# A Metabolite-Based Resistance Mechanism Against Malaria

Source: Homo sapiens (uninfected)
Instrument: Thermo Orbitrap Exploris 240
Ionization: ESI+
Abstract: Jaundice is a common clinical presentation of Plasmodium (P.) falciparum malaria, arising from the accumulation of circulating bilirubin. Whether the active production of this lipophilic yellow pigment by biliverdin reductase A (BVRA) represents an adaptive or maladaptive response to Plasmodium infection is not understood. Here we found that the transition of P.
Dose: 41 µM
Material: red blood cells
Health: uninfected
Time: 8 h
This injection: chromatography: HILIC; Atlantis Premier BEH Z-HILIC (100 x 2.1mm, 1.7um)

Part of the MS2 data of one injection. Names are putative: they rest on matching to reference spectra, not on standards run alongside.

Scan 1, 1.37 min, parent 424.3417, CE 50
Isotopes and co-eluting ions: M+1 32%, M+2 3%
ions = {50.8954: 0.05, 55.0543: (0.10, "C4H7+"), 60.0809: (0.15, "C3H10N+"), 69.0699: (0.09, "C5H9+"), 85.0284: (1.00, "C4H5O2+"), 89.0601: 0.11, 97.1018: (0.06, "C7H13+"), 144.1028: (0.06, "C7H14NO2+"), 424.3426: (0.20, "C25H46NO4+ (precursor)")}
Assignment: The ion is C25H46NO4+. Class: Fatty Acyls. (p = 1.00)

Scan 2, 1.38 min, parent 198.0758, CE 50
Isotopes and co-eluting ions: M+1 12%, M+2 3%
ions = {67.0540: (0.24, "C5H7+"), 92.0497: (0.79, "C6H6N+"), 120.0445: (0.49, "C7H6NO+ (loss of C2H6O3)"), 138.0554: (0.50, "C7H8NO2+ (loss of C2H4O2)"), 152.0708: (1.00, "C8H10NO2+ (loss of CH2O2)"), 180.0655: (0.37, "C9H10NO3+ (loss of H2O)")}
Assignment: C9H12NO4+; most likely C9H11NO4 as [M+H]+. No structure assigned. (p = 0.96)

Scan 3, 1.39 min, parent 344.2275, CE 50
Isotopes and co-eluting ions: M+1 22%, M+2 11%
ions = {85.0287: (0.20, "C4H5O2+"), 89.0596: (1.00, "C4H9O2+ from *CCOCCO"), 99.9356: 0.17, 115.0562: 0.25, 133.0865: (0.30, "C6H13O3+ from *CCOCCOCCO")}
Assignment: C14H30O8, seen as [M+NH4]+; assigned to heptaethylene glycol, OCCOCCOCCOCCOCCOCCOCCO. Class: Organooxygen compounds. (p = 0.96).
Possible structures for C14H30O8 [M+NH4]+ (probability): 0.96 heptaethylene glycol, OCCOCCOCCOCCOCCOCCOCCO; 0.04 not listed

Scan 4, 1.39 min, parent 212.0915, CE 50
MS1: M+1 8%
ions = {58.0653: (0.32, "C3H8N+"), 61.9760: 0.09, 124.0755: (0.80, "C7H10NO+ (loss of C3H4O3)"), 138.0911: (0.14, "C8H12NO+ (loss of C2H2O3)"), 151.0624: (0.24, "C8H9NO2+•"), 152.0704: (1.00, "C8H10NO2+ (loss of C2H4O2)"), 166.0857: (0.58, "C9H12NO2+ (loss of CH2O2)"), 212.0918: (0.64, "C10H14NO4+ (precursor)")}
Assignment: The ion is C10H14NO4+. (p = 1.00)

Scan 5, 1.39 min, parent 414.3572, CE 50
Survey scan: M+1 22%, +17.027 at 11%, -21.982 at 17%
ions = {57.0332: 0.03, 60.0808: (0.10, "C3H10N+"), 85.0283: (1.00, "C4H5O2+"), 334.1133: 0.02, 414.3575: (0.20, "C24H48NO4+ (precursor)")}
Assignment: The ion is C24H48NO4+. Class: Fatty Acyls. (p = 1.00)

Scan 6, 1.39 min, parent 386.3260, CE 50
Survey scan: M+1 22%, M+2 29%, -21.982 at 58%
ions = {57.0335: 0.02, 57.0698: 0.02, 60.0806: (0.11, "C3H10N+"), 71.0855: 0.02, 85.0283: (1.00, "C4H5O2+"), 327.2517: 0.03, 386.3267: (0.14, "C22H44NO4+ (precursor)")}
Assignment: Level 3: CAR 15:0 | C22H43NO4 | [M+H]+.

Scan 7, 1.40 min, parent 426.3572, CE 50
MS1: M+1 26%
ions = {55.0542: 0.03, 57.0333: 0.03, 60.0807: (0.11, "C3H10N+"), 69.0698: 0.03, 85.0283: (1.00, "C4H5O2+"), 144.1019: 0.03, 426.3579: (0.17, "C25H48NO4+ (precursor)")}
Assignment: The ion is C25H48NO4+. Class: Fatty Acyls. (p = 1.00)

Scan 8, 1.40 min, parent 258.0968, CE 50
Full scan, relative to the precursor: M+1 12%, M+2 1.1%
ions = {92.0495: (0.15, "C6H6N+"), 120.0444: (0.17, "C7H6NO+"), 138.0551: (0.17, "C7H8NO2+"), 152.0706: (1.00, "C8H10NO2+"), 154.0496: (0.12, "C7H8NO3+"), 166.0496: (0.12, "C8H8NO3+ (loss of C3H8O3)"), 180.0655: (0.47, "C9H10NO3+ (loss of C2H6O3)"), 198.0762: (0.13, "C9H12NO4+ (loss of C2H4O2)"), 208.0606: (0.14, "C10H10NO4+ (loss of CH6O2)"), 212.0918: (0.19, "C10H14NO4+ (loss of CH2O2)")}
Assignment: C11H16NO6+; most likely C11H15NO6 as [M+H]+. No structure assigned. Class: Carboxylic acids and derivatives. (p = 0.98).
Possible structures for C11H15NO6 [M+H]+ (probability): 0.09 COC(=O)CCC(C#N)(CCC(=O)O)C(=O)OC (in silico); 0.05 COC(=O)C(CC(=O)O)C1N=CCCC1C(=O)O; 0.03 COC(=O)C1C(C(=O)O)C2CCC1N2C(=O)OC; 0.83 not listed

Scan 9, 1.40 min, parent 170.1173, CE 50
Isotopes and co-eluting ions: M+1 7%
ions = {55.0543: (1.00, "C4H7+"), 57.0700: (0.20, "C4H9+"), 69.0694: (0.17, "C5H9+"), 81.0701: (0.20, "C6H9+ (loss of C3H7NO2)"), 83.0856: (0.45, "C6H11+ (loss of C3H5NO2)"), 93.0701: (0.20, "C7H9+ (loss of C2H7NO2)"), 97.1013: (0.49, "C7H13+ (loss of C2H3NO2)"), 107.0859: (0.45, "C8H11+ (loss of CH5NO2)"), 124.1122: (0.21, "C8H14N+ (loss of CH2O2)"), 125.0966: (0.49, "C8H13O+ (loss of CH3NO)")}
Assignment: The ion is C9H16NO2+. (p = 1.00)

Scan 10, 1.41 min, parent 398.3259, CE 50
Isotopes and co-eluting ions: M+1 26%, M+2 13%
ions = {60.0808: (0.12, "C3H10N+"), 85.0283: (1.00, "C4H5O2+"), 123.1159: 0.03, 235.9707: 0.03, 297.8635: 0.03, 398.3264: (0.17, "C23H44NO4+ (precursor)")}
Assignment: The ion is C23H44NO4+. Class: Fatty Acyls. (p = 0.98)

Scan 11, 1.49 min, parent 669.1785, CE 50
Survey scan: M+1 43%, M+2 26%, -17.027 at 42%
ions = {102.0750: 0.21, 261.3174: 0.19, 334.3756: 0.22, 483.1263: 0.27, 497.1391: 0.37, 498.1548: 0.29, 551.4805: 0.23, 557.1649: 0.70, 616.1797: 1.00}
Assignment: Unknown.

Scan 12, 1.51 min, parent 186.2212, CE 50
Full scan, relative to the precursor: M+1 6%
ions = {43.0543: (0.13, "C3H7+"), 57.0698: (1.00, "C4H9+"), 71.0857: (0.45, "C5H11+"), 117.9907: 0.13, 131.8449: 0.12, 186.2219: (0.33, "C12H28N+ (precursor)")}
Assignment: The ion is C12H28N+. Class: Organonitrogen compounds. (p = 1.00)

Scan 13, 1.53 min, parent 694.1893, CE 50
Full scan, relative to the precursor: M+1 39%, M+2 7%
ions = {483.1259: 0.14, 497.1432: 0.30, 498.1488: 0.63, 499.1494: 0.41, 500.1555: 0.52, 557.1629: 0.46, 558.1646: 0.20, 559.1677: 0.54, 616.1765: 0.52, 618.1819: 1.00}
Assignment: No confident match or formula.

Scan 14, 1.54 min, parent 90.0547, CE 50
ions = {44.0494: (1.00, "C2H6N+ (loss of CH2O2)"), 72.0809: 0.13, 90.0551: (0.11, "C3H8NO2+ (precursor)")}
Assignment: The ion is C3H8NO2+. Class: Carboxylic acids and derivatives. Possibly formed in the source. (p = 1.00)

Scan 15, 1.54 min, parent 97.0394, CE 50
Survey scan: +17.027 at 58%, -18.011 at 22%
ions = {42.0338: (0.03, "C2H4N+ (loss of C2HNO)"), 69.0447: (0.29, "C3H5N2+ (loss of CO)"), 95.0240: 0.03, 97.0396: (1.00, "C4H5N2O+ (precursor)")}
Assignment: C4H5N2O+; most likely C4H4N2O as [M+H]+. No structure assigned. (p = 0.98).
Possible structures for C4H4N2O [M+H]+ (probability): 0.49 1H-imidazole-5-carbaldehyde, O=Cc1cnc[nH]1; 0.51 not listed

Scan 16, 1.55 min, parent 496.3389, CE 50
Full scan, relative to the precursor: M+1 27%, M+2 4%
ions = {57.0698: 0.03, 60.0807: (0.15, "C3H10N+"), 71.0728: 0.05, 86.0963: (0.49, "C5H12N+"), 98.9841: 0.04, 104.1069: (0.68, "C5H14NO+"), 124.9997: (0.29, "C2H6O4P+"), 184.0731: (1.00, "C5H15NO4P+"), 478.3289: (0.04, "C24H49NO6P+ (loss of H2O)"), 496.3391: (0.05, "C24H51NO7P+ (precursor)")}
Assignment: LPC 16:0, C24H50NO7P, [M+H]+; lysophosphatidylcholine by its class-specific fragments.

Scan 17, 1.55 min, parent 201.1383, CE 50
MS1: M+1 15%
ions = {130.0651: (0.12, "C9H8N+ (loss of C4H9N)"), 144.0809: 0.02, 171.0921: (0.06, "C11H11N2+ (loss of C2H6)"), 185.1070: 0.02, 186.1150: (1.00, "C12H14N2+•"), 201.1385: (0.18, "C13H17N2+ (precursor)")}
Assignment: C13H17N2+; most likely C13H16N2 as [M+H]+. No structure assigned. (p = 0.89)

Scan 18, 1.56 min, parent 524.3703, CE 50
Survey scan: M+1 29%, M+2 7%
ions = {57.0697: 0.03, 60.0807: (0.15, "C3H10N+"), 71.0728: 0.06, 86.0963: (0.52, "C5H12N+"), 98.9841: 0.04, 104.1069: (0.68, "C5H14NO+"), 124.9997: (0.29, "C2H6O4P+"), 184.0732: (1.00, "C5H15NO4P+"), 506.3605: 0.04, 524.3683: (0.04, "C26H55NO7P+ (precursor)")}
Assignment: LPC 18:0, C26H54NO7P, [M+H]+; lysophosphatidylcholine by its class-specific fragments. The spectrum gives chain length, not branching or attachment site.

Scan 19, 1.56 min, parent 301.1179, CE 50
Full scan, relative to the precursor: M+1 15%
ions = {210.0913: (0.09, "C14H12NO+ (loss of C2H5NO3)"), 211.0866: (0.09, "C13H11N2O+ (loss of C3H6O3)"), 212.0948: 0.10, 226.0746: 0.09, 227.0825: 0.14, 227.1176: (0.26, "C14H15N2O+ (loss of C2H2O3)"), 240.0896: (0.21, "C14H12N2O2+•"), 241.0965: (0.34, "C14H13N2O2+ (loss of C2H4O2)"), 255.1128: (1.00, "C15H15N2O2+ (loss of CH2O2)"), 283.1086: 0.16}
Assignment: The ion is C16H17N2O4+. (p = 1.00)

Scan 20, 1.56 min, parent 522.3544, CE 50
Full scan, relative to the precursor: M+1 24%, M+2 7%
ions = {60.0807: (0.14, "C3H10N+"), 71.0731: 0.05, 86.0963: (0.56, "C5H12N+"), 98.9841: 0.04, 104.1069: (0.73, "C5H14NO+"), 124.9998: (0.29, "C2H6O4P+"), 184.0732: (1.00, "C5H15NO4P+"), 184.0946: 0.03, 504.3448: (0.04, "C26H51NO6P+ (loss of H2O)"), 522.3533: (0.04, "C26H53NO7P+ (precursor)")}
Assignment: Fragments are those of a lysophosphatidylcholine. Mass fits LPC 18:1, C26H52NO7P, as [M+H]+.

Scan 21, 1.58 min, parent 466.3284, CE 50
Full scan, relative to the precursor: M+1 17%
ions = {79.0235: 0.14, 86.0964: (1.00, "C5H12N+"), 104.1069: (0.83, "C5H14NO+"), 124.9730: 0.14, 124.9998: (0.62, "C2H6O4P+"), 131.0744: 0.13, 181.0267: (0.26, "C5H10O5P+"), 184.0735: (0.37, "C5H15NO4P+"), 235.1317: 0.14, 466.3296: (0.43, "C23H49NO6P+ (precursor)")}
Assignment: Lipid LPC O-15:1 (C23H48NO6P, [M+H]+); chains and positions are not fixed. (p = 0.95)

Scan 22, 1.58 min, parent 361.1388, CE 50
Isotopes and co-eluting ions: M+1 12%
ions = {199.0870: (0.17, "C12H11N2O+"), 200.0945: (0.24, "C12H12N2O+•"), 213.1022: (0.26, "C13H13N2O+"), 227.1178: (0.25, "C14H15N2O+"), 255.1116: 0.53, 271.1066: (0.18, "C15H15N2O3+ (loss of C3H6O3)"), 273.1229: (1.00, "C15H17N2O3+ (loss of C3H4O3)"), 283.1090: 0.38, 301.1190: (0.49, "C16H17N2O4+ (loss of C2H4O2)"), 361.1389: (0.24, "C18H21N2O6+ (precursor)")}
Assignment: C18H21N2O6+; most likely C18H20N2O6 as [M+H]+. No structure assigned. (p = 0.94).
Possible structures for C18H20N2O6 [M+H]+ (probability): 0.09 CC1=C(CCC(=O)O)C(=Cc2[nH]c(C=O)c(C)c2CCC(=O)O)NC1=O (in silico); 0.03 Cc1c(-c2[nH]c(C=O)c(CCC(=O)O)c2C)[nH]c(C=O)c1CCC(=O)O (in silico); 0.03 Cc1c(C=O)[nH]c(-c2[nH]c(C=O)c(C)c2CCC(=O)O)c1CCC(=O)O (in silico); 0.85 not listed

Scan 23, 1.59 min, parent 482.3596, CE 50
ions = {60.0809: (0.18, "C3H10N+"), 63.9726: 0.09, 86.0965: (0.44, "C5H12N+"), 89.0598: 0.18, 104.1069: (1.00, "C5H14NO+"), 125.0001: (0.31, "C2H6O4P+"), 184.0736: (0.55, "C5H15NO4P+"), 205.2232: 0.08}
Assignment: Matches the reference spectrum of LPC O-16:0: C24H52NO6P, ion [M+H]+. Class: ether lysophosphatidylcholine.

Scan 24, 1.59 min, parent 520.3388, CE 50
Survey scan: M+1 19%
ions = {86.0967: (0.60, "C5H12N+"), 104.1070: (0.85, "C5H14NO+"), 125.0000: (0.35, "C2H6O4P+"), 184.0729: (1.00, "C5H15NO4P+"), 225.2502: 0.17, 465.8903: 0.19}
Assignment: lysophosphatidylcholine; LPC 18:2; C26H50NO7P; [M+H]+.

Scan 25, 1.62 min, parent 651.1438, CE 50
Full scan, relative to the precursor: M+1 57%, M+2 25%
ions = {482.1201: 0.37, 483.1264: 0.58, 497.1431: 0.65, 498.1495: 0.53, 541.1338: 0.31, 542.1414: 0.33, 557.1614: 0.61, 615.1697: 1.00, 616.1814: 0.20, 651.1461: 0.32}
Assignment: Unknown.

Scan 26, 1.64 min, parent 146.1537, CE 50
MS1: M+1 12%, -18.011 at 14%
ions = {44.0494: (0.57, "C2H6N+"), 55.0542: (0.12, "C4H7+ (loss of C4H13NO)"), 86.0904: 0.14, 86.0964: (1.00, "C5H12N+ (loss of C3H8O)"), 128.1433: (0.17, "C8H18N+ (loss of H2O)"), 146.1540: (0.82, "C8H20NO+ (precursor)")}
Assignment: C8H20NO+; most likely C8H19NO as [M+H]+. No structure assigned. Class: Organonitrogen compounds. (p = 0.97).
Possible structures for C8H19NO [M+H]+ (probability): 0.07 N,N-dibutylhydroxylamine, CCCCN(O)CCCC; 0.06 4-(butylamino)butan-2-ol, CCCCNCCC(C)O; 0.87 not listed

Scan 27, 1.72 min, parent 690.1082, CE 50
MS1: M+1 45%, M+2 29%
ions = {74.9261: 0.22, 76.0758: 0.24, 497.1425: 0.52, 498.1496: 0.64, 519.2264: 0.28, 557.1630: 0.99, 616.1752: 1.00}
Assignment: Unassigned.

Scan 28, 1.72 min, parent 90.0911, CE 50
ions = {44.0494: (1.00, "C2H6N+ (loss of C2H6O)"), 55.0544: (0.10, "C4H7+ (loss of H2O + NH3)"), 57.0582: 0.10, 72.0809: (0.42, "C4H10N+ (loss of H2O)"), 85.0296: 0.11, 90.0913: (0.35, "C4H12NO+ (precursor)")}
Assignment: C4H12NO+; most likely C4H11NO as [M+H]+. No structure assigned. (p = 0.98).
Possible structures for C4H11NO [M+H]+ (probability): 0.12 Dimethylethanolamine, CN(C)CCO; 0.12 3-aminobutan-1-ol, CC(N)CCO; 0.05 3-(methylamino)propan-1-ol, CNCCCO; 0.05 4-aminobutan-2-ol, CC(O)CCN; 0.04 2-(ethylamino)ethanol, CCNCCO; 0.62 not listed

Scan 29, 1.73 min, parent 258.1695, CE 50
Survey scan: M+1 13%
ions = {85.0285: (1.00, "C4H5O2+"), 165.1444: 0.19, 213.9233: 0.25, 222.1074: 0.22}
Assignment: The ion is C13H24NO4+. (p = 0.96)

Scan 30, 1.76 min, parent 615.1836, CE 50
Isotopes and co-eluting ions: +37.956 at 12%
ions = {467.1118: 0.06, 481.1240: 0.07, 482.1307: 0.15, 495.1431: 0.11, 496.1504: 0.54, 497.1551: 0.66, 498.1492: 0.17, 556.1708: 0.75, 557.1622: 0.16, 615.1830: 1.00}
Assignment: Unassigned.

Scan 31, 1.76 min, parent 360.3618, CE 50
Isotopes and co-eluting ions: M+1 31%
ions = {58.0653: (0.36, "C3H8N+"), 91.0543: (1.00, "C7H7+"), 91.9471: 0.26, 98.1013: 0.23, 102.0600: 0.25, 360.3618: (0.40, "C25H46N+ (precursor)")}
Assignment: The ion is C25H46N+. Class: Benzene and substituted derivatives. (p = 1.00)

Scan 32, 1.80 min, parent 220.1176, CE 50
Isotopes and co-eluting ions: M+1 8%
ions = {57.0700: 0.16, 65.9430: 0.11, 90.0549: (1.00, "C3H8NO2+"), 98.0238: (0.26, "C4H4NO2+"), 116.0343: (0.12, "C4H6NO3+"), 123.9964: 0.11, 124.0758: (0.15, "C7H10NO+ (loss of C2H8O4)"), 184.0967: (0.20, "C9H14NO3+ (loss of 2 H2O)"), 202.1076: (0.11, "C9H16NO4+ (loss of H2O)")}
Assignment: C9H17NO5, [M+H]+: pantothenic acid or an isomer (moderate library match). CC(C)(CO)C(O)C(=O)NCCC(=O)O. Compound class: Organic oxygen compounds > Organooxygen compounds.

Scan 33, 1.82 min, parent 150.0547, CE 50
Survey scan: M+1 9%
ions = {53.0385: (0.07, "C4H5+ (loss of C4H3NO2)"), 65.0386: (0.04, "C5H5+ (loss of C3H3NO2)"), 67.0542: (0.24, "C5H7+ (loss of C3HNO2)"), 79.0542: 0.02, 94.0651: (0.51, "C6H8N+ (loss of C2O2)"), 95.0490: 0.02, 106.0650: (0.11, "C7H8N+ (loss of CO2)"), 122.0600: (0.27, "C7H8NO+ (loss of CO)"), 148.0391: 0.01, 150.0549: (1.00, "C8H8NO2+ (precursor)")}
Assignment: The ion is C8H8NO2+. Class: Pyridines and derivatives. (p = 1.00)

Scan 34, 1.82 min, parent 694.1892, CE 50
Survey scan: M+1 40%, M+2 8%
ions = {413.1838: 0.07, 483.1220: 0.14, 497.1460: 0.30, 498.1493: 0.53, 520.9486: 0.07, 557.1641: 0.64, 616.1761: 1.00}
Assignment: Unknown.

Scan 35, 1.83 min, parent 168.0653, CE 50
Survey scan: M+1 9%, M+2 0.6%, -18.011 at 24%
ions = {67.0542: (0.05, "C5H7+"), 94.0650: (0.15, "C6H8N+ (loss of C2H2O3)"), 106.0649: 0.04, 122.0600: (0.13, "C7H8NO+ (loss of CH2O2)"), 150.0549: (1.00, "C8H8NO2+ (loss of H2O)"), 168.0655: (0.16, "C8H10NO3+ (precursor)")}
Assignment: C8H10NO3+; most likely C8H9NO3 as [M+H]+. No structure assigned. Class: Pyridines and derivatives. (p = 1.00).
Possible structures for C8H9NO3 [M+H]+ (probability): 0.15 Pyridoxal, Cc1ncc(CO)c(C=O)c1O; 0.85 not listed

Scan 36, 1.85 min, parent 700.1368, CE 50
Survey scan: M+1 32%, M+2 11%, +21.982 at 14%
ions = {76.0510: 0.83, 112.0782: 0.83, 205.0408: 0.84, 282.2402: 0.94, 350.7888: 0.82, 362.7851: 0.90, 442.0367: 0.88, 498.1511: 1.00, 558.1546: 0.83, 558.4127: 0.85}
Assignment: No confident match or formula.

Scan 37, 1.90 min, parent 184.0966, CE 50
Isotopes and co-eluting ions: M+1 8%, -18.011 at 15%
ions = {55.0176: (0.40, "C3H3O+"), 124.0761: (1.00, "C7H10NO+ (loss of C2H4O2)"), 166.0865: (0.38, "C9H12NO2+ (loss of H2O)"), 184.0978: (0.46, "C9H14NO3+ (precursor)")}
Assignment: The ion is C9H14NO3+. (p = 1.00)

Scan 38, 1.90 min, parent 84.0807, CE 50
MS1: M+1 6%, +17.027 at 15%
ions = {42.0338: (1.00, "C2H4N+ (loss of C3H6)"), 43.0371: 0.16, 50.9282: 0.15, 59.9103: 0.15, 64.9878: 0.15, 84.0805: (0.17, "C5H10N+ (precursor)")}
Assignment: The ion is C5H10N+. Possibly formed in the source. (p = 0.99)
